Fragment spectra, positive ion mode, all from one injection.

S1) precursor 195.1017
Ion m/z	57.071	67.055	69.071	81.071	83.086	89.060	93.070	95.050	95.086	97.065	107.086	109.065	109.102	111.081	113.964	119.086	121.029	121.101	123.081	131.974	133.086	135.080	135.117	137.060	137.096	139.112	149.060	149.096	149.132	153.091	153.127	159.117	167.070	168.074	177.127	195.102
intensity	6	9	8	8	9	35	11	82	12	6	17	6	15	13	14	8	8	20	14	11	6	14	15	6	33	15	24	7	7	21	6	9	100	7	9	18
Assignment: The ion is C11H15O3+. It comes off at 11.7 min.
Peaks:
195.102 = precursor
167.070 = C9H11O3+ loss of C2H4
153.091 = C9H13O2+ loss of C2H2O
149.096 = C10H13O+ loss of CH2O2
149.060 = C9H9O2+ loss of C2H6O
139.112 = C9H15O+ loss of C2O2
137.096 = C9H13O+ loss of C2H2O2
137.060 = C8H9O2+ loss of C3H6O
135.080 = C9H11O+ loss of C2H4O2
121.029 = C7H5O2+ loss of C4H10O
119.086 = C9H11+ loss of C2H4O3
111.081 = C7H11O+ loss of C4H4O2
109.102 = C8H13+ loss of C3H2O3
109.065 = C7H9O+ loss of C4H6O2
107.086 = C8H11+ loss of C3H4O3
97.065 = C6H9O+ loss of C5H6O2
95.086 = C7H11+
95.050 = C6H7O+
93.070 = C7H9+
83.086 = C6H11+
81.071 = C6H9+
69.071 = C5H9+
67.055 = C5H7+
57.071 = C4H9+

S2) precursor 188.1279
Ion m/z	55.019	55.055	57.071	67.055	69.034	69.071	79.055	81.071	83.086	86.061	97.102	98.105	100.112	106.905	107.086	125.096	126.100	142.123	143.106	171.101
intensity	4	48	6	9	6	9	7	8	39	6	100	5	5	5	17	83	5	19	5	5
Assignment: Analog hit: Azelaic acid | O=C(O)CCCCCCCC(=O)O | [M+H]+ | delta -0.9840 | +HN -O. That gives C9H17NO3 ([M+H]+). Likely change: O replaced by NH (such as acid to amide). The link is tentative. It comes off at 11.7 min.
Peaks:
171.101 = C9H15O3+ loss of NH3
143.106 = C8H15O2+ loss of CH3NO
142.123 = C8H16NO+ loss of CH2O2
125.096 = C8H13O+ loss of CH5NO2
107.086 = C8H11+ loss of CH7NO3
100.112 = C6H14N+ loss of C3H4O3
97.102 = C7H13+ loss of C2H5NO3
86.061 = C4H8NO+
83.086 = C6H11+
81.071 = C6H9+
79.055 = C6H7+
69.071 = C5H9+
69.034 = C4H5O+
67.055 = C5H7+
55.055 = C4H7+
55.019 = C3H3O+

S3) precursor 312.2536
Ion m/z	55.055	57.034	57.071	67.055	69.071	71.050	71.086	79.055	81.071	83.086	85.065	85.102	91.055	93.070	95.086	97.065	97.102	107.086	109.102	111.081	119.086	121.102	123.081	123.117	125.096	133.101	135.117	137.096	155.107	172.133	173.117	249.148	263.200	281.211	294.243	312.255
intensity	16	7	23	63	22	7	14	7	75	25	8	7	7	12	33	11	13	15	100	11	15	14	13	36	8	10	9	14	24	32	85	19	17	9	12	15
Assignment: The ion is C18H34NO3+. It comes off at 11.5 min.
Peaks:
312.255 = precursor
294.243 = C18H32NO2+ loss of H2O
281.211 = C17H29O3+ loss of CH5N
263.200 = C17H27O2+ loss of CH7NO
173.117 = C9H17O3+
172.133 = C9H18NO2+
155.107 = C9H15O2+
137.096 = C9H13O+
135.117 = C10H15+
125.096 = C8H13O+
123.117 = C9H15+
119.086 = C9H11+
111.081 = C7H11O+
109.102 = C8H13+
107.086 = C8H11+
97.102 = C7H13+
97.065 = C6H9O+
95.086 = C7H11+
93.070 = C7H9+
91.055 = C7H7+
85.102 = C6H13+
85.065 = C5H9O+
83.086 = C6H11+
81.071 = C6H9+
79.055 = C6H7+
71.086 = C5H11+
71.050 = C4H7O+
69.071 = C5H9+
67.055 = C5H7+
57.071 = C4H9+
57.034 = C3H5O+
55.055 = C4H7+

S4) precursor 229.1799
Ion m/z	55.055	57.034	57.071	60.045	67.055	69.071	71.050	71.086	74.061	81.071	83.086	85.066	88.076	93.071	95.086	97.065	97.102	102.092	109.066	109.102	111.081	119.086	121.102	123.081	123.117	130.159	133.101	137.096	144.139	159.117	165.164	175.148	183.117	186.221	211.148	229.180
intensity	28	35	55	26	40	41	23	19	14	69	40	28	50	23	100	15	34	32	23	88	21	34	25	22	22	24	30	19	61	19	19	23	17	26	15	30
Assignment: The ion is C13H25O3+. It comes off at 11.7 min.
Peaks:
229.180 = precursor
175.148 = C13H19+ loss of 3 H2O
165.164 = C12H21+ loss of CH2O2 + H2O
159.117 = C12H15+ loss of CH10O3
123.117 = C9H15+
119.086 = C9H11+
111.081 = C7H11O+
109.102 = C8H13+
109.066 = C7H9O+
97.102 = C7H13+
97.065 = C6H9O+
95.086 = C7H11+
93.071 = C7H9+
85.066 = C5H9O+
83.086 = C6H11+
81.071 = C6H9+
71.086 = C5H11+
71.050 = C4H7O+
69.071 = C5H9+
67.055 = C5H7+
57.071 = C4H9+
57.034 = C3H5O+
55.055 = C4H7+

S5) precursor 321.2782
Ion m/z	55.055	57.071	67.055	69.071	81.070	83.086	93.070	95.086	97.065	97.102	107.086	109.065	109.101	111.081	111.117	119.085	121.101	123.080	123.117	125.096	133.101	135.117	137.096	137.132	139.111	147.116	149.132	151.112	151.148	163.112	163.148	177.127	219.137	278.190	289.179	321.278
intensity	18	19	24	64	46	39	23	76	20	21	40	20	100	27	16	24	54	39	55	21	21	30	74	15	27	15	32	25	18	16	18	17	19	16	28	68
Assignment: The ion is C21H37O2+. It comes off at 11.8 min.
Peaks:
321.278 = precursor
177.127 = C12H17O+
163.148 = C12H19+
163.112 = C11H15O+
151.148 = C11H19+
151.112 = C10H15O+
149.132 = C11H17+
147.116 = C11H15+
139.111 = C9H15O+
137.132 = C10H17+
137.096 = C9H13O+
135.117 = C10H15+
125.096 = C8H13O+
123.117 = C9H15+
119.085 = C9H11+
111.117 = C8H15+
111.081 = C7H11O+
109.101 = C8H13+
109.065 = C7H9O+
107.086 = C8H11+
97.102 = C7H13+
97.065 = C6H9O+
95.086 = C7H11+
93.070 = C7H9+
83.086 = C6H11+
81.070 = C6H9+
69.071 = C5H9+
67.055 = C5H7+
57.071 = C4H9+
55.055 = C4H7+

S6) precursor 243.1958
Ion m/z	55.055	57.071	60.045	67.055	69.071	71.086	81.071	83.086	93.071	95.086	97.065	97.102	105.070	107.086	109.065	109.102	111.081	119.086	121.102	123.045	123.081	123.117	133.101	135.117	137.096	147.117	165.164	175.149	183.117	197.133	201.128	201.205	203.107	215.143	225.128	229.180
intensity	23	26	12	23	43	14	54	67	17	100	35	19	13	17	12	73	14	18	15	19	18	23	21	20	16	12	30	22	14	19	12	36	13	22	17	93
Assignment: Likely formula C14H26O3 ([M+H]+, ion C14H27O3+). It comes off at 11.5 min.
Candidates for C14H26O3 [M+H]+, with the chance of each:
methyl 11-oxotridecanoate, CCC(=O)CCCCCCCCCC(=O)OC, p=13%
other, p=87%
Peaks:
229.180 = C13H25O3+ loss of CH2
175.149 = C13H19+ loss of CH8O3
165.164 = C12H21+ loss of C2H6O3
147.117 = C11H15+ loss of C3H12O3
123.117 = C9H15+
119.086 = C9H11+
111.081 = C7H11O+
109.102 = C8H13+
109.065 = C7H9O+
107.086 = C8H11+
105.070 = C8H9+
97.102 = C7H13+
97.065 = C6H9O+
95.086 = C7H11+
93.071 = C7H9+
83.086 = C6H11+
81.071 = C6H9+
71.086 = C5H11+
69.071 = C5H9+
67.055 = C5H7+
57.071 = C4H9+
55.055 = C4H7+

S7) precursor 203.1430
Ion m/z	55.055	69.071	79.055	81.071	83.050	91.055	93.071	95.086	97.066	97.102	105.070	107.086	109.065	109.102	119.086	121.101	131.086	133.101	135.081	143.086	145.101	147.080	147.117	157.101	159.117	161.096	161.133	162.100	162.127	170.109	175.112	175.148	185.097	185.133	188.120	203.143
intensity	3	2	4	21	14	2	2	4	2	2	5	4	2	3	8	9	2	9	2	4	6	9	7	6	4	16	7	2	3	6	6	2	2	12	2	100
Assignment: The ion is C14H19O+. It comes off at 11.7 min.
Peaks:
203.143 = precursor
185.133 = C14H17+ loss of H2O
175.148 = C13H19+ loss of CO
175.112 = C12H15O+ loss of C2H4
170.109 = C13H14+•
161.133 = C12H17+ loss of C2H2O
161.096 = C11H13O+ loss of C3H6
159.117 = C12H15+ loss of C2H4O
157.101 = C12H13+ loss of C2H6O
147.117 = C11H15+ loss of C3H4O
147.080 = C10H11O+ loss of C4H8
145.101 = C11H13+ loss of C3H6O
143.086 = C11H11+ loss of C3H8O
135.081 = C9H11O+ loss of C5H8
131.086 = C10H11+ loss of C4H8O
119.086 = C9H11+ loss of C5H8O
109.102 = C8H13+ loss of C6H6O
109.065 = C7H9O+ loss of C7H10
107.086 = C8H11+ loss of C6H8O
105.070 = C8H9+ loss of C6H10O
97.102 = C7H13+
97.066 = C6H9O+
95.086 = C7H11+
93.071 = C7H9+
91.055 = C7H7+
83.050 = C5H7O+
81.071 = C6H9+
79.055 = C6H7+
69.071 = C5H9+
55.055 = C4H7+

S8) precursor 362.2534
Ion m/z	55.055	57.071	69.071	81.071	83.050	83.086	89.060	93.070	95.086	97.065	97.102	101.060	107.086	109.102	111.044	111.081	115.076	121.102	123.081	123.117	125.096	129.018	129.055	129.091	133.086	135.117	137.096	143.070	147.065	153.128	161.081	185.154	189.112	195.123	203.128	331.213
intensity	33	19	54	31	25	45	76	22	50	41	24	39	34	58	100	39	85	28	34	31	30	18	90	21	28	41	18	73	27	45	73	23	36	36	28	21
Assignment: Likely formula C18H32O6 ([M+NH4]+, ion C18H36NO6+). It comes off at 11.7 min.
Peaks:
331.213 = C17H31O6+ loss of CH5N
203.128 = C10H19O4+
195.123 = C8H19O5+
189.112 = C9H17O4+
185.154 = C11H21O2+
161.081 = C7H13O4+
153.128 = C10H17O+
147.065 = C6H11O4+
143.070 = C7H11O3+
137.096 = C9H13O+
135.117 = C10H15+
129.091 = C7H13O2+
129.055 = C6H9O3+
129.018 = C5H5O4+
125.096 = C8H13O+
123.117 = C9H15+
115.076 = C6H11O2+
111.081 = C7H11O+
111.044 = C6H7O2+
109.102 = C8H13+
107.086 = C8H11+
101.060 = C5H9O2+
97.102 = C7H13+
97.065 = C6H9O+
95.086 = C7H11+
93.070 = C7H9+
89.060 = C4H9O2+
83.086 = C6H11+
83.050 = C5H7O+
81.071 = C6H9+
69.071 = C5H9+
57.071 = C4H9+
55.055 = C4H7+

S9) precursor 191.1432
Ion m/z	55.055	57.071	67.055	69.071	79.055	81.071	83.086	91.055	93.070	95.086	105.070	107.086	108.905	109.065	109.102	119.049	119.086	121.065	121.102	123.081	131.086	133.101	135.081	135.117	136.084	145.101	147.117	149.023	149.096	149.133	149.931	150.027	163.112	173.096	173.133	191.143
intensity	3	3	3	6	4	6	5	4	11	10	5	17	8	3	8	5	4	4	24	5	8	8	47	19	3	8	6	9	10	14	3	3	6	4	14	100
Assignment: The ion is C13H19O+. It comes off at 11.5 min.
Peaks:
191.143 = precursor
173.133 = C13H17+ loss of H2O
163.112 = C11H15O+ loss of C2H4
149.133 = C11H17+ loss of C2H2O
149.096 = C10H13O+ loss of C3H6
147.117 = C11H15+ loss of C2H4O
145.101 = C11H13+ loss of C2H6O
135.117 = C10H15+ loss of C3H4O
135.081 = C9H11O+ loss of C4H8
131.086 = C10H11+ loss of C3H8O
121.065 = C8H9O+ loss of C5H10
119.086 = C9H11+ loss of C4H8O
119.049 = C8H7O+ loss of C5H12
109.102 = C8H13+ loss of C5H6O
109.065 = C7H9O+ loss of C6H10
107.086 = C8H11+ loss of C5H8O
105.070 = C8H9+ loss of C5H10O
95.086 = C7H11+ loss of C6H8O
93.070 = C7H9+ loss of C6H10O
91.055 = C7H7+
83.086 = C6H11+
81.071 = C6H9+
79.055 = C6H7+
69.071 = C5H9+
67.055 = C5H7+
57.071 = C4H9+
55.055 = C4H7+

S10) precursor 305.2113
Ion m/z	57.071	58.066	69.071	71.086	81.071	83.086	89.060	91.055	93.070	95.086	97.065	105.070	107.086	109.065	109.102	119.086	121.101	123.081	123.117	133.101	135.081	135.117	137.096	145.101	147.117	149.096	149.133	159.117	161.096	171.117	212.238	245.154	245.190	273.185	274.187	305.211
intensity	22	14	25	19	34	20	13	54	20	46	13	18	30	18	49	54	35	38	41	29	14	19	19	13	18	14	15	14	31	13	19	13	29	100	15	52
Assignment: The ion is C19H29O3+. It comes off at 11.7 min.
Peaks:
305.211 = precursor
273.185 = C18H25O2+ loss of CH4O
245.190 = C17H25O+ loss of C2H4O2
245.154 = C16H21O2+ loss of C3H8O
171.117 = C13H15+
161.096 = C11H13O+
159.117 = C12H15+
149.133 = C11H17+
149.096 = C10H13O+
147.117 = C11H15+
145.101 = C11H13+
137.096 = C9H13O+
135.117 = C10H15+
135.081 = C9H11O+
123.117 = C9H15+
119.086 = C9H11+
109.102 = C8H13+
109.065 = C7H9O+
107.086 = C8H11+
105.070 = C8H9+
97.065 = C6H9O+
95.086 = C7H11+
93.070 = C7H9+
91.055 = C7H7+
83.086 = C6H11+
81.071 = C6H9+
71.086 = C5H11+
69.071 = C5H9+
57.071 = C4H9+

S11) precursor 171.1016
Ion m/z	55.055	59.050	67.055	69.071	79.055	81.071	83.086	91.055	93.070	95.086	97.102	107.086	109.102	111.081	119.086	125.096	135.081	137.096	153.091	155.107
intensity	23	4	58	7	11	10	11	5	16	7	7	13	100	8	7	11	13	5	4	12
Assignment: Level 3: related to FA 9:2, with +O (+15.9949 Da). Likely C9H14O3, observed as [M+H]+. The scaffold is a hypothesis. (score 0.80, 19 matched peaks). It comes off at 11.7 min.
Peaks:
153.091 = C9H13O2+ loss of H2O
135.081 = C9H11O+ loss of 2 H2O
125.096 = C8H13O+ loss of CH2O2
111.081 = C7H11O+ loss of C2H4O2
109.102 = C8H13+ loss of CH2O3
107.086 = C8H11+ loss of CH2O2 + H2O
95.086 = C7H11+ loss of C2H4O3
93.070 = C7H9+ loss of C2H6O3
91.055 = C7H7+ loss of C2H8O3
83.086 = C6H11+ loss of C3H4O3
81.071 = C6H9+ loss of C3H6O3
79.055 = C6H7+ loss of C3H8O3
69.071 = C5H9+
67.055 = C5H7+
59.050 = C3H7O+
55.055 = C4H7+

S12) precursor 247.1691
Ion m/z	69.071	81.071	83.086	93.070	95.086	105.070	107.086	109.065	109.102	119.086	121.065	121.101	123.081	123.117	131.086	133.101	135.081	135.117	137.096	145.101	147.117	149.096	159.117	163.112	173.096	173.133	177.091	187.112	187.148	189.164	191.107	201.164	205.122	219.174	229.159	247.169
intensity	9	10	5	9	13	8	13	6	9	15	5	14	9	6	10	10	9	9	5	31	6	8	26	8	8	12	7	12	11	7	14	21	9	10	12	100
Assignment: The ion is C16H23O2+. It comes off at 11.7 min.
Peaks:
247.169 = precursor
229.159 = C16H21O+ loss of H2O
205.122 = C13H17O2+ loss of C3H6
201.164 = C15H21+ loss of CH2O2
191.107 = C12H15O2+ loss of C4H8
189.164 = C14H21+ loss of C2H2O2
187.148 = C14H19+ loss of C2H4O2
187.112 = C13H15O+ loss of C3H8O
177.091 = C11H13O2+ loss of C5H10
173.133 = C13H17+ loss of C3H6O2
173.096 = C12H13O+ loss of C4H10O
163.112 = C11H15O+ loss of C5H8O
159.117 = C12H15+ loss of C4H8O2
149.096 = C10H13O+ loss of C6H10O
147.117 = C11H15+
145.101 = C11H13+
137.096 = C9H13O+
135.117 = C10H15+
135.081 = C9H11O+
131.086 = C10H11+
123.117 = C9H15+
121.065 = C8H9O+
119.086 = C9H11+
109.102 = C8H13+
109.065 = C7H9O+
107.086 = C8H11+
105.070 = C8H9+
95.086 = C7H11+
93.070 = C7H9+
83.086 = C6H11+
81.071 = C6H9+
69.071 = C5H9+

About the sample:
Listed for the study as a whole: Synechococcus, environmental samples
Instrument: Q Exactive
Run details: method: Pos mode, MS2
Dataset: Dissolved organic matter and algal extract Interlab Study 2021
Tags: Marine water, Phytoplankton
Accession: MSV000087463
